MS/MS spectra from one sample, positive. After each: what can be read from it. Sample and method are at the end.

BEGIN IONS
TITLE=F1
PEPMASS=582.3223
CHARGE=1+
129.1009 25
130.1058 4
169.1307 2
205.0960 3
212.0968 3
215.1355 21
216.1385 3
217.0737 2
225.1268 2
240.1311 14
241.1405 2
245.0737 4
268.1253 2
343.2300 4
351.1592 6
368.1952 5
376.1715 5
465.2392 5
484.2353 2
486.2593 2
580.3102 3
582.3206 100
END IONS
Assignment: Ion C26H44N7O8+, likely [M+H]+ of C26H43N7O8; structure open. Class: Polypeptides. tR 64 s.
Possible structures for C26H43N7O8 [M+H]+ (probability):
  CC(C)C(NC(=O)C1CCCN1C(=O)C(CCCCN)NC(=O)C(CCC(N)=O)NC(=O)C1CCC(=O)N1)C(=O)O (in silico): 17%
  none of these: 83%
Peak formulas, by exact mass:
  129.1009 C6H13N2O+
  205.0960 C11H13N2O2+
  225.1268 C16H17O+
  268.1253 C7H18N5O6+
  351.1592 C11H23N6O7+
  368.1952 C16H26N5O5+
  465.2392 C22H33N4O7+
  486.2593 C21H36N5O8+ (C5H8N2 lost)
  582.3206 precursor

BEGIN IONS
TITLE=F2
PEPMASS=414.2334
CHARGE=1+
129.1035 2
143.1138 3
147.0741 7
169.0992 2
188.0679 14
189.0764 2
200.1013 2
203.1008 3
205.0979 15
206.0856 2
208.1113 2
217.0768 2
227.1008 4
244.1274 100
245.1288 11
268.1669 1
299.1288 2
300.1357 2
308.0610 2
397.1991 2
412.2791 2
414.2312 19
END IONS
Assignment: Ion C18H32N5O6+, likely [M+H]+ of C18H31N5O6; structure open. Class: Polypeptides. tR 68 s.
Possible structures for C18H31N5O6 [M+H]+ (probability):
  CC(N)C(=O)NC(C(=O)N1CCCC1C(=O)NC(CCC(N)=O)C(=O)O)C(C)C (in silico): 6%
  CCC(C)C(NC(=O)CN)C(=O)N1CCCC1C(=O)NC(CCC(N)=O)C(=O)O (in silico): 6%
  CC(C)CC(NC(=O)CN)C(=O)N1CCCC1C(=O)NC(CCC(N)=O)C(=O)O (in silico): 4%
  none of these: 84%
Peak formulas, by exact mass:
  205.0979 C11H13N2O2+
  414.2312 precursor

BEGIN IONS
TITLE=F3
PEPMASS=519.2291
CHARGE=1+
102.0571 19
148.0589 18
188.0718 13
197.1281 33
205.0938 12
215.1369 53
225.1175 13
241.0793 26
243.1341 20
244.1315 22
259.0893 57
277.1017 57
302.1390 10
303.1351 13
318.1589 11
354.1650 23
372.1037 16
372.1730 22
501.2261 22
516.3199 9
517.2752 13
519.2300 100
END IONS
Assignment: Ion C21H35N4O11+, likely [M+H]+ of C21H34N4O11; structure open. tR 69 s.
Peak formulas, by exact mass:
  188.0718 C11H10NO2+
  197.1281 C10H17N2O2+
  205.0938 C6H13N4O4+
  215.1369 C10H19N2O3+
  225.1175 C6H17N4O5+
  243.1341 C11H19N2O4+
  354.1650 C16H24N3O6+
  519.2300 precursor

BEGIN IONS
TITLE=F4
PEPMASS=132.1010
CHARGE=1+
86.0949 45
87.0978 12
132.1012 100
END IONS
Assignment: Ion C6H14NO2+, likely [M+H]+ of C6H13NO2; structure open. Class: Carboxylic acids and derivatives. tR 78 s.
Possible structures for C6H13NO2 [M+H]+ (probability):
  Leucine, CC(C)CC(N)C(=O)O: 29%
  Isoleucine, CCC(C)C(N)C(=O)O: 7%
  none of these: 64%
Peak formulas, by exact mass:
  86.0949 C5H12N+ (CH2O2 lost)
  132.1012 precursor

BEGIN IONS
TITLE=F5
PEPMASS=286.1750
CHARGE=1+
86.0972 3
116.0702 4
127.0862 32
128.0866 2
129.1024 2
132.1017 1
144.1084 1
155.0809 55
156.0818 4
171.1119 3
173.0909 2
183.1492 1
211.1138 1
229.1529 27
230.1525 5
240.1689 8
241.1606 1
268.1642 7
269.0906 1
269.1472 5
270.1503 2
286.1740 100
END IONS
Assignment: Ion C13H24N3O4+, likely [M+H]+ of C13H23N3O4; structure open. tR 82 s.
Possible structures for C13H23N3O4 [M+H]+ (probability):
  Gly-Pro-Leu, CC(C)CC(NC(=O)C1CCCN1C(=O)CN)C(=O)O: 9%
  Gly-Pro-Ile, CCC(C)C(NC(=O)C1CCCN1C(=O)CN)C(=O)O: 4%
  none of these: 87%
Peak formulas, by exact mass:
  86.0972 C5H12N+
  116.0702 C5H10NO2+
  127.0862 C6H11N2O+
  155.0809 C7H11N2O2+
  171.1119 C8H15N2O2+
  229.1529 C11H21N2O3+ (C2H3NO lost)
  240.1689 C12H22N3O2+ (CH2O2 lost)
  268.1642 C13H22N3O3+ (H2O lost)
  269.1472 C13H21N2O4+ (NH3 lost)
  286.1740 precursor

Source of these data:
Organism: Staphylococcus epidermidis
Instrument: maXis
Material: bacterial culture supernatant extract
Extract: methanol
Medium: Tryptic Soy Broth
Setting: healthy human skin isolate
Title: Staphylococcus healthy skin isolates
